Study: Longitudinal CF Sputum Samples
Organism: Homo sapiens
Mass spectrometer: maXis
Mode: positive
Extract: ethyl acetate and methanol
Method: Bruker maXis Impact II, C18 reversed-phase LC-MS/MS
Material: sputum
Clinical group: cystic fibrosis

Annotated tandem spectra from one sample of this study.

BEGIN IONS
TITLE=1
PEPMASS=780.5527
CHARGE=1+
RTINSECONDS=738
780.554 46 C44H79NO8P+ precursor
735.511 14
733.520 12
723.514 10
722.484 37 C41H71O8P+•
721.475 34
598.483 17 C38H64NO4+
597.482 53 C32H70O7P+
575.504 16 C37H67O4+
389.308 14
388.296 10 C21H43NO3P+
387.286 24
337.276 13 C24H35N+•
185.077 25
184.075 100
163.150 8
146.982 25
121.102 20
END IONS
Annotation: Ion C44H79NO8P+, likely [M+H]+ of C44H78NO8P; structure open.

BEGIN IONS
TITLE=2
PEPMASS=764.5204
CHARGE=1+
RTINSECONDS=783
762.595 7
709.514 8 C41H74O7P+ loss of C2HNO
625.519 5 C41H69O4+
577.519 8 C37H69O4+
563.549 6
186.080 4
185.074 5
184.074 100
164.008 8
104.104 5
101.072 45
END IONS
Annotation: Ion formula C43H75NO8P+; adduct and structure open. Likely class: Glycerophospholipids.

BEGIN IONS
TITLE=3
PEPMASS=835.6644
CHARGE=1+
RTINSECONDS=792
835.663 78
833.657 16
778.604 14
777.599 27
777.541 10
776.593 100 C44H84NNaO6P+ loss of C3H9N
775.579 16
774.580 15
654.606 10
653.605 24
653.548 20
652.600 51
650.588 24
361.274 12
207.997 14 C3H8NNaO6P+
184.074 71
146.981 21 C2H5NaO4P+
86.096 14 C5H12N+
END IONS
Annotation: Ion C47H93N2NaO6P+, likely [M+Na]+ of C47H93N2O6P; structure open. Likely class: Sphingolipids.

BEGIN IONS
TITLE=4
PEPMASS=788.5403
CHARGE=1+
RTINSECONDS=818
677.208 7
653.366 7
621.829 7
606.549 20
605.548 100 C39H73O4+
604.556 12
604.411 7
603.532 56 C39H71O4+
600.169 9
387.217 8 C23H31O5+
341.308 8
292.131 7 C12H23NO5P+
263.233 7
241.106 7
217.131 6
184.070 12
163.144 7
110.071 7
END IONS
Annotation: PS 36:2, C42H78NO10P, [M+H]+; phosphatidylserine by its class-specific fragments.
